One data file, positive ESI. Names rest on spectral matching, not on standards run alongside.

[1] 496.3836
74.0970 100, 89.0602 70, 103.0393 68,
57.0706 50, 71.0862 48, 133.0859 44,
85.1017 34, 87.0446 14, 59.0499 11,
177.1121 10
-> The ion is C25H54NO8+. Retention time: 369 s.
Annotated peaks: 177.1121 C8H17O4+ | 133.0859 C6H13O3+ | 103.0393 C4H7O3+ | 89.0602 C4H9O2+ | 87.0446 C4H7O2+ | 85.1017 C6H13+ | 71.0862 C5H11+ | 59.0499 C3H7O+ | 57.0706 C4H9+

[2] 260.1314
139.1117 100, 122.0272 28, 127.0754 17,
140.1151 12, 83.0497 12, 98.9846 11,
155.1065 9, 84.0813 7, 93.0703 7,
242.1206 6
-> Ion C12H22NO3S+, likely [M+H]+ of C12H21NO3S; structure open. Likely class: Carboxylic acids and derivatives. Retention time: 151 s.
Annotated peaks: 242.1206 C12H20NO2S+ (loss of H2O) | 155.1065 C9H15O2+ | 139.1117 C9H15O+ | 127.0754 C7H11O2+ | 122.0272 C3H8NO2S+ | 93.0703 C7H9+ | 84.0813 C5H10N+ | 83.0497 C5H7O+

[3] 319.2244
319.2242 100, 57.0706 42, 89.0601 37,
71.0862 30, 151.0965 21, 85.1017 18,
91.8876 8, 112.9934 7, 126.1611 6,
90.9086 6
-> The ion is C18H32NaO3+. Another ion of the same compound would help confirm this. Retention time: 349 s.
Annotated peaks: 319.2242 precursor | 85.1017 C6H13+ | 71.0862 C5H11+ | 57.0706 C4H9+

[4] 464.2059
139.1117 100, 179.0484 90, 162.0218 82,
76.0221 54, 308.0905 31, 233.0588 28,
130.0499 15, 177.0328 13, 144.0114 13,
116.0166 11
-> Ion C19H34N3O8S+, likely [M+H]+ of C19H33N3O8S; structure open. Retention time: 165 s.
Candidates for C19H33N3O8S [M+H]+, with the chance of each: 0.43 GSHNA, CCCCCC1OC(O)CC1SCC(NC(=O)CCC(N)C(=O)O)C(=O)NCC(=O)O | 0.22 4-hydroxynonenal glutathione, CCCCCC(O)C(CC=O)SCC(NC(=O)CCC(N)C(=O)O)C(=O)NCC(=O)O | 0.03 CCCCCC(O)CC=C(O)NC(CCC(=O)NC(CS)C(=O)NCC(=O)O)C(=O)O | 0.32 something else
Annotated peaks: 179.0484 C5H11N2O3S+ | 162.0218 C5H8NO3S+ | 144.0114 C5H6NO2S+ | 139.1117 C9H15O+ | 130.0499 C5H8NO3+ | 116.0166 C4H6NOS+ | 76.0221 C2H6NS+

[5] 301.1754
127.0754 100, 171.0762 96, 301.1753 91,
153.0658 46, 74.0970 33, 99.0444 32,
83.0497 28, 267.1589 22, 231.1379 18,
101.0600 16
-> Ion formula probably C14H25N2O5+. Another ion of the same compound would help confirm this. Retention time: 167 s.
Annotated peaks: 301.1753 precursor | 171.0762 C7H11N2O3+ | 153.0658 C7H9N2O2+ | 127.0754 C7H11O2+ | 101.0600 C5H9O2+ | 99.0444 C5H7O2+ | 83.0497 C5H7O+ | 74.0970 C4H12N+

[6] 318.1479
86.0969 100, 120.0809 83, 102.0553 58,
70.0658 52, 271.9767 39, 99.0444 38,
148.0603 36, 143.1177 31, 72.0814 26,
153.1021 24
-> Ion C13H24N3O4S+, likely [M+H]+ of C13H23N3O4S; structure open. Retention time: 30 s.
Annotated peaks: 153.1021 C8H13N2O+ | 148.0603 C5H10NO4+ | 143.1177 C7H15N2O+ | 120.0809 C8H10N+ | 102.0553 C4H8NO2+ | 99.0444 C5H7O2+ | 86.0969 C5H12N+ | 72.0814 C4H10N+ | 70.0658 C4H8N+

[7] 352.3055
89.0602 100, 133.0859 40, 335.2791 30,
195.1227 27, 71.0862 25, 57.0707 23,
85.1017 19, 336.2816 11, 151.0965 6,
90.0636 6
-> Ion C18H42NO5+, likely [M+NH4]+ of C18H38O5; structure open. Retention time: 324 s.
Candidates for C18H38O5 [M+NH4]+, with the chance of each: 0.37 2-[2-[2-(2-decoxyethoxy)ethoxy]ethoxy]ethanol, CCCCCCCCCCOCCOCCOCCOCCO | 0.05 2-[2-[2-[2-(8-methylnonoxy)ethoxy]ethoxy]ethoxy]ethanol, CC(C)CCCCCCCOCCOCCOCCOCCO | 0.58 something else
Annotated peaks: 335.2791 C18H39O5+ (loss of NH3) | 195.1227 C8H19O5+ | 151.0965 C6H15O4+ | 85.1017 C6H13+ | 71.0862 C5H11+ | 57.0707 C4H9+

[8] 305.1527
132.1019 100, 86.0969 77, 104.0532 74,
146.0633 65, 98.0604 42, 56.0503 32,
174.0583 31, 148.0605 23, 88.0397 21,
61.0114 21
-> Ion C13H25N2O4S+, likely [M+H]+ of C13H24N2O4S; structure open. Likely class: Carboxylic acids and derivatives. Retention time: 178 s.
Candidates for C13H24N2O4S [M+H]+, with the chance of each: 0.35 N-acetyl-methionyl-leucine, CSCCC(NC(C)=O)C(=O)NC(CC(C)C)C(=O)O | 0.09 N-acetyl-methionyl-isoleucine, CCC(C)C(NC(=O)C(CCSC)NC(C)=O)C(=O)O | 0.56 something else
Annotated peaks: 174.0583 C7H12NO2S+ | 148.0605 C5H10NO4+ | 146.0633 C6H12NOS+ | 132.1019 C6H14NO2+ | 104.0532 C4H10NS+ | 98.0604 C5H8NO+ | 88.0397 C3H6NO2+ | 86.0969 C5H12N+ | 61.0114 C2H5S+ | 56.0503 C3H6N+

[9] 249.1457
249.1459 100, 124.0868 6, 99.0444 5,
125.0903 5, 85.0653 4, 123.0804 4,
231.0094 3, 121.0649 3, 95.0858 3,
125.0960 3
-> Ion C13H22NaO3+, likely [M+Na]+ of C13H22O3; structure open. Another ion of the same compound would help confirm this. Retention time: 199 s.
Annotated peaks: 249.1459 precursor | 125.0960 C8H13O+ | 123.0804 C8H11O+ | 121.0649 C8H9O+ | 99.0444 C5H7O2+ | 95.0858 C7H11+ | 85.0653 C5H9O+

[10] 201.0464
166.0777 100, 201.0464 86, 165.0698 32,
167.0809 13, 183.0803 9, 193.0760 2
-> The ion is C13H10Cl+. Retention time: 223 s.
Annotated peaks: 201.0464 precursor | 166.0777 C13H10+• | 165.0698 C13H9+ (loss of HCl)

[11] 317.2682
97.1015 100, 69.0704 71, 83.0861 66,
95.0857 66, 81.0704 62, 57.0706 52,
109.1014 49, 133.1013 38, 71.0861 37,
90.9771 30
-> Formula C18H36O4, ion [M+H]+. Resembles 9,10-Dihydroxystearic acid (CCCCCCCCC(O)C(O)CCCCCCCC(=O)O) but not peak for peak; possibly an isomer. Chain, branch and double-bond positions are not determined. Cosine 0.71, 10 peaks. Retention time: 308 s.
Annotated peaks: 109.1014 C8H13+ | 97.1015 C7H13+ | 95.0857 C7H11+ | 83.0861 C6H11+ | 81.0704 C6H9+ | 71.0861 C5H11+ | 69.0704 C5H9+ | 57.0706 C4H9+

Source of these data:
Organism: Homo sapiens
Acquired on: Q Exactive
Study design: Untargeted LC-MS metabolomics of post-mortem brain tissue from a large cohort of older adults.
Material: brain tissue
Dataset: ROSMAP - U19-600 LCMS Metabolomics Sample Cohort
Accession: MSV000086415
